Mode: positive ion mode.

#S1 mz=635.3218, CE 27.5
55.0552	51	C4H7+
83.0499	100	C5H7O+
119.0859	38	C9H11+
147.0806	65	C10H11O+
157.1014	33	C12H13+
159.0806	40	C11H11O+
159.1169	40	C12H15+
161.0964	29	C11H13O+
407.2220	40	C26H31O4+
435.2166	35	C27H31O5+
Composition C37H47O9+; not identified further. Class: Prenol lipids. (p = 0.98).

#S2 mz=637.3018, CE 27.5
421.2391	9
429.2089	10	C29H25N4+
443.2246	8	C30H27N4+
485.2346	10
503.2447	15
535.2711	19	C33H35N4O3+
545.2552	66	C34H33N4O3+
573.2501	15	C35H33N4O4+
605.2759	61	C36H37N4O5+
637.3023	100	precursor
C37H41N4O6+; most likely C37H40N4O6 as [M+H]+. No structure assigned. Class: Tetrapyrroles and derivatives. (p = 0.97).
Possible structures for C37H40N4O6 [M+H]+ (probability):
- C=Cc1c(C)c2cc3[nH]c(cc4nc(c(CC(=O)OC)c5nc(cc1[nH]2)C(C)=C5C(=O)OC)C(CCC(=O)OC)C4C)c(C)c3C=C 0.23
- not listed 0.77

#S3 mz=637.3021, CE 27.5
445.2015	12	C28H29O5+
458.2100	10
459.2185	7
460.2286	7	C32H30NO2+
461.1950	4	C26H27N3O5+•
518.2307	6	C29H32N3O6+
533.2571	4	C33H33N4O3+
577.2845	4
605.2766	18	C36H37N4O5+
637.3024	100	precursor
C37H41N4O6+; most likely C37H40N4O6 as [M+H]+. No structure assigned. Class: Tetrapyrroles and derivatives. (p = 0.92).
Possible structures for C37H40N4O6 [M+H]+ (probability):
- C=CC1=C(C)C2=CC3=NC(=C(CC(=O)OC)C4=NC(=CC5=NC(=CC1=N2)C(C)=C5CC)C(C)=C4C(=O)OC)C(CCC(=O)OC)C3C 0.17
- C=Cc1c2[nH]c(c1C)C=C1NC(=C3c4[nH]c(c(C)c4C(=O)C3C(=O)OC)C=c3[nH]c(c(C=O)c3CC)=C2)C(CCC(=O)OCC)C1C 0.09
- not listed 0.74

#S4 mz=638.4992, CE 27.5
67.0551	55	C5H7+
81.0706	65	C6H9+
91.0549	60	C7H7+
105.0703	49	C8H9+
131.0857	86	C10H11+
143.0858	84	C11H11+
145.1013	83	C11H13+
273.1852	71	C18H25O2+
313.2738	100	C19H37O3+
585.4515	72	C37H61O5+
C37H68NO7+; most likely C37H64O7 as [M+NH4]+. No structure assigned. (p = 0.99).

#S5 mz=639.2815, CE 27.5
509.2565	18
537.2505	13	C32H33N4O4+
551.2655	4	C33H35N4O4+
565.2441	12
569.2766	17	C33H37N4O5+
597.2711	100	C34H37N4O6+
607.2562	9	C35H35N4O6+
611.2856	14
621.2725	5	C36H37N4O6+
639.2818	33	precursor
Composition C36H39N4O7+; not identified further. Class: Tetrapyrroles and derivatives. (p = 0.94).

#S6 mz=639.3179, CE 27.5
433.1975	4	C34H25+
435.2179	5
447.2218	4	C31H29NO2+•
461.2370	4	C32H31NO2+•
521.2570	10	C32H33N4O3+
547.2721	5	C34H35N4O3+
579.2975	17	C35H39N4O4+
607.2923	5	C36H39N4O5+
622.2792	5
639.3181	100	precursor
C37H43N4O6+; most likely C37H42N4O6 as [M+H]+. No structure assigned. Class: Tetrapyrroles and derivatives. (p = 0.90).
Possible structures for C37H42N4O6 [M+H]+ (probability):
- C=Cc1c(C)c2cc3nc(c(CC(=O)OC)c4nc(cc5[nH]c(cc1[nH]2)c(C)c5CC)C(C)=C4C(=O)OC)C(CCC(=O)OC)C3C 0.30
- CCC1=C(C)c2cc3[nH]c(cc4nc(c5c6[nH]c(cc1n2)c(C)c6=C(O)C5(C)C(=O)OC)C(CCC(=O)OC)C4C)c(C)c3=C(C)O 0.05
- not listed 0.65

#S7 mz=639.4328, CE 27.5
58.0661	6	C3H8N+
72.0816	11	C4H10N+
86.0971	21	C5H12N+
100.1126	100	C6H14N+
228.1597	7	C12H22NO3+
299.2332	9	C16H31N2O3+
327.2279	12	C17H31N2O4+
458.3234	6	C23H44N3O6+
611.4380	34	C32H59N4O7+
639.4312	18	precursor
C33H59N4O8+; most likely C33H58N4O8 as [M+H]+. No structure assigned. Class: Peptidomimetics. (p = 0.98).
Possible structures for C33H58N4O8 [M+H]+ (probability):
- Sporidesmolide-I, CC(C)CC1N=C(O)C(C(C)C)N=C(O)C(C(C)C)OC(=O)C(CC(C)C)N(C)C(=O)C(C(C)C)N=C(O)C(C(C)C)OC1=O 0.30
- CC(C)CC1NC(=O)C(C(C)C)NC(=O)CC(C)COC(=O)C(CC(C)C)N(C)C(=O)C(C(C)C)NC(=O)C(C(C)C)OC1=O 0.15
- not listed 0.55

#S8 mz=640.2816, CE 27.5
69.0344	2
79.0550	3
81.0706	3
85.0291	5	C4H5O2+
96.0813	5
120.0811	6
124.0760	100
142.0864	20
166.0867	3
304.1392	17	C13H22NO7+
Level 4: C27H46NO16+.

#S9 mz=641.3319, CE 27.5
57.0708	45	C4H9+
147.0806	100	C10H11O+
159.0808	48	C11H11O+
161.0963	51	C11H13O+
163.0756	43	C10H11O2+
171.1170	56	C13H15+
185.1325	43	C14H17+
213.1274	47	C15H17O+
245.1538	38	C16H21O2+
419.2226	46	C27H31O4+
C36H49O10+; most likely C36H48O10 as [M+H]+. No structure assigned. (p = 0.85).

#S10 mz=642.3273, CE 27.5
55.0551	32	C4H7+
83.0499	44	C5H7O+
119.0860	10	C9H11+
140.0707	11	C7H10NO2+
168.0657	14	C8H10NO3+
171.1169	14	C13H15+
206.1177	17	C12H16NO2+
213.1277	10	C15H17O+
542.2755	20	C30H40NO8+
642.3273	100	precursor
Composition C35H48NO10+; not identified further. (p = 0.95).

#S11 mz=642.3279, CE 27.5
55.0551	36	C4H7+
83.0499	52	C5H7O+
119.0859	16	C9H11+
126.0552	51	C6H8NO2+
171.1169	17	C13H15+
206.1181	22	C12H16NO2+
464.2444	20	C28H34NO5+
542.2751	21	C30H40NO8+
624.3173	43	C35H46NO9+
642.3260	100	precursor
Composition C35H48NO10+; not identified further. (p = 0.95).

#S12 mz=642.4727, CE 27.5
67.0551	71	C5H7+
79.0550	49	C6H7+
81.0706	77	C6H9+
91.0549	77	C7H7+
93.0705	64	C7H9+
95.0861	56	C7H11+
105.0705	44	C8H9+
121.1016	38	C9H13+
131.0858	39	C10H11+
607.4359	100	C39H59O5+
Best ion formula, uncertain: C39H64NO6+. (p = 0.76).

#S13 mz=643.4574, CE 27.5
67.0551	98	C5H7+
79.0550	83	C6H7+
81.0706	100	C6H9+
91.0549	89	C7H7+
93.0705	100	C7H9+
95.0861	58	C7H11+
105.0703	56	C8H9+
121.1015	63	C9H13+
625.4470	43	C39H61O6+
643.4573	78	precursor
Composition C39H63O7+; not identified further. (p = 0.97).

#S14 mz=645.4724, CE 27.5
67.0551	88	C5H7+
79.0550	95	C6H7+
81.0706	79	C6H9+
91.0549	72	C7H7+
93.0705	93	C7H9+
95.0861	52	C7H11+
105.0704	51	C8H9+
107.0860	49	C8H11+
121.1015	56	C9H13+
351.2531	100	C21H35O4+
Best ion formula, uncertain: C39H65O7+. (p = 0.55).

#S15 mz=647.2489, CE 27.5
95.0497	10	C6H7O+
103.0547	51	C8H7+
131.0493	100	C9H7O+
161.0599	9	C10H9O2+
257.0806	18	C15H13O4+
259.0961	9
301.1068	10
449.1592	7
463.1748	6
481.1855	7	C27H29O8+
Composition C36H39O11+; not identified further. (p = 0.97).

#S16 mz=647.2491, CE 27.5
95.0498	6	C6H7O+
103.0548	44	C8H7+
105.0704	7	C8H9+
131.0494	100	C9H7O+
133.0651	5	C9H9O+
159.0808	5	C11H11O+
161.0600	13	C10H9O2+
163.0756	4	C10H11O2+
481.1833	4
647.2481	7	precursor
Composition C36H39O11+; not identified further. (p = 0.97).

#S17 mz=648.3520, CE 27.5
103.0548	38	C8H7+
131.0494	100	C9H7O+
147.0807	51	C10H11O+
159.0808	36	C11H11O+
161.0964	28	C11H13O+
163.0755	45	C10H11O2+
171.1172	31	C13H15+
419.2226	28	C27H31O4+
437.2326	35	C27H33O5+
603.2965	30	C36H43O8+
C38H50NO8+; most likely C38H46O8 as [M+NH4]+. No structure assigned. Class: Prenol lipids. (p = 0.97).

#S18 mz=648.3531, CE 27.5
55.0552	17	C4H7+
83.0498	22	C5H7O+
103.0548	48	C8H7+
131.0494	100	C9H7O+
147.0806	34	C10H11O+
159.0808	21	C11H11O+
163.0755	25	C10H11O2+
171.1168	20	C13H15+
419.2219	19	C27H31O4+
437.2339	25	C27H33O5+
C38H50NO8+; most likely C38H46O8 as [M+NH4]+. No structure assigned. Class: Prenol lipids. (p = 0.96).

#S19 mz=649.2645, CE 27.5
103.0548	50	C8H7+
131.0494	100	C9H7O+
197.0965	10	C14H13O+
199.1119	10	C14H15O+
217.0858	13	C13H13O3+
227.1068	22	C15H15O2+
245.1169	19
305.1376	9
465.1913	11	C27H29O7+
483.2017	15	C27H31O8+
Composition C36H41O11+; not identified further. (p = 0.99).

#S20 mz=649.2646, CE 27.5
103.0547	57	C8H7+
105.0340	5	C7H5O+
131.0493	100	C9H7O+
171.1170	5	C13H15+
199.1122	5	C14H15O+
217.0858	7	C13H13O3+
227.1068	8	C15H15O2+
245.1161	7
465.1902	7
483.2021	10	C27H31O8+
Composition C36H41O11+; not identified further. (p = 0.99).

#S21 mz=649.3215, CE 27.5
55.0552	58	C4H7+
81.0706	26	C6H9+
83.0499	100	C5H7O+
119.0861	30	C9H11+
157.1015	26	C12H13+
199.1121	31	C14H15O+
421.2010	69
439.2115	62	C26H31O6+
457.2229	28	C26H33O7+
499.2311	34
C34H49O12+; most likely C34H48O12 as [M+H]+. No structure assigned. (p = 0.97).

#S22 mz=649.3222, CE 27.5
55.0552	54	C4H7+
83.0499	100	C5H7O+
105.0705	40	C8H9+
119.0858	41	C9H11+
157.1015	43	C12H13+
171.1170	41	C13H15+
177.0552	34	C10H9O3+
199.1116	38	C14H15O+
421.2014	60
439.2125	53	C26H31O6+
C34H49O12+; most likely C34H48O12 as [M+H]+. No structure assigned. (p = 0.99).

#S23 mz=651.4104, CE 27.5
67.0551	100	C5H7+
79.0549	27	C6H7+
81.0342	24	C5H5O+
81.0706	47	C6H9+
91.0549	25	C7H7+
93.0705	31	C7H9+
95.0861	30	C7H11+
109.1016	60	C8H13+
229.1436	45	C12H21O4+
633.3997	31	C36H57O9+
Composition C36H59O10+; not identified further. (p = 0.99).

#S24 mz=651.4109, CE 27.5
67.0551	100	C5H7+
79.0550	35	C6H7+
81.0343	38	C5H5O+
81.0706	54	C6H9+
91.0549	31	C7H7+
93.0705	32	C7H9+
95.0862	36	C7H11+
109.1017	66	C8H13+
229.1435	36	C12H21O4+
633.4000	44	C36H57O9+
Composition C36H59O10+; not identified further. (p = 0.99).

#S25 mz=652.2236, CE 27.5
85.0291	16	C4H5O2+
137.0598	20	C8H9O2+
201.0545	16	C12H9O3+
265.0862	33	C17H13O3+
293.0806	25
307.0964	37	C19H15O4+
325.1071	100	C19H17O5+
337.1071	14	C20H17O5+
357.1332	32	C20H21O6+
415.1180	16
C30H38NO15+; most likely C30H34O15 as [M+NH4]+. No structure assigned. Class: 2-arylbenzofuran flavonoids. (p = 0.96).

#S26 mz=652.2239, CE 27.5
85.0291	20	C4H5O2+
127.0393	14	C6H7O3+
137.0599	63	C8H9O2+
201.0550	13	C12H9O3+
265.0863	21	C17H13O3+
293.0805	17
307.0966	24	C19H15O4+
325.1073	100	C19H17O5+
337.1071	17	C20H17O5+
357.1336	26	C20H21O6+
C30H38NO15+; most likely C30H34O15 as [M+NH4]+. No structure assigned. Class: 2-arylbenzofuran flavonoids. (p = 0.96).

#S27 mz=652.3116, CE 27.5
67.0551	10	C5H7+
83.0499	10	C5H7O+
103.0548	54	C8H7+
131.0494	100	C9H7O+
171.1169	14	C13H15+
185.1328	11	C14H17+
213.1272	10	C15H17O+
451.2118	13	C27H31O6+
455.3007	10
469.2222	16	C27H33O7+
C36H46NO10+; most likely C36H42O10 as [M+NH4]+. No structure assigned. Class: Prenol lipids. (p = 0.99).
Possible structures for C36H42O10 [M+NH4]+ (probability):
- COC(=O)CC1C2(C)C3=C(C)C(C4=CC(=O)OC4O)CC3OC2C2OCC3(C)C(O)CC(OC(=O)C=Cc4ccccc4)C1(C)C23 0.17
- not listed 0.83

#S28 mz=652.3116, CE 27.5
67.0551	21	C5H7+
81.0705	18	C6H9+
103.0548	62	C8H7+
109.1016	20	C8H13+
131.0494	100	C9H7O+
157.1015	11	C12H13+
171.1171	14	C13H15+
397.2583	16	C22H37O6+
451.2118	14	C27H31O6+
455.3009	23
C36H46NO10+; most likely C36H42O10 as [M+NH4]+. No structure assigned. Class: Prenol lipids. (p = 0.98).
Possible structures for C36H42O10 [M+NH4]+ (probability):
- COC(=O)CC1C2(C)C3=C(C)C(C4=CC(=O)OC4O)CC3OC2C2OCC3(C)C(O)CC(OC(=O)C=Cc4ccccc4)C1(C)C23 0.17
- not listed 0.83

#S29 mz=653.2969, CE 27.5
225.1387	5	C15H17N2+
445.2054	4
459.2258	6	C23H31N4O6+
487.2142	11
501.2279	6	C31H33O6+
529.2236	5	C32H33O7+
533.2579	5
561.2502	97	C34H33N4O4+
589.2449	9	C35H33N4O5+
621.2714	100	C36H37N4O6+
C37H41N4O7+; most likely C37H40N4O7 as [M+H]+. No structure assigned. Class: Tetrapyrroles and derivatives. (p = 0.97).
Possible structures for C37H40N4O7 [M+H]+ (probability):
- C=Cc1c2[nH]c(c1C)C=C1N=C(C(=C(O)C(=O)OC)C3=NC(=CC4=NC(=C2)C(C)=C4CC)C(C)=C3C(=O)OC)C(CCC(=O)OC)C1C 0.14
- C=Cc1c(C)c2cc3nc(c4c5nc(cc6[nH]c(cc1[nH]2)c(C)c6CC)C(C)=C5C(=O)OC4(OC)C(=O)OC)C(CCC(=O)OC)C3C 0.08
- not listed 0.78

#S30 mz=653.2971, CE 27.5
225.1388	4	C15H17N2+
445.2022	4
459.2261	6	C23H31N4O6+
487.2144	11
501.2307	5	C32H29N4O2+
519.2416	5	C32H31N4O3+
529.2249	5	C32H33O7+
561.2501	87	C34H33N4O4+
589.2452	8	C35H33N4O5+
621.2713	100	C36H37N4O6+
C37H41N4O7+; most likely C37H40N4O7 as [M+H]+. No structure assigned. Class: Tetrapyrroles and derivatives. (p = 0.97).
Possible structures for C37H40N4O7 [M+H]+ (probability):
- C=Cc1c2[nH]c(c1C)C=C1N=C(C(=C(O)C(=O)OC)C3=NC(=CC4=NC(=C2)C(C)=C4CC)C(C)=C3C(=O)OC)C(CCC(=O)OC)C1C 0.14
- C=Cc1c(C)c2cc3nc(c4c5nc(cc6[nH]c(cc1[nH]2)c(C)c6CC)C(C)=C5C(=O)OC4(OC)C(=O)OC)C(CCC(=O)OC)C3C 0.08
- not listed 0.78

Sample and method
Organism listed for the study: Melia azedarach
Acquired on: Q Exactive
Data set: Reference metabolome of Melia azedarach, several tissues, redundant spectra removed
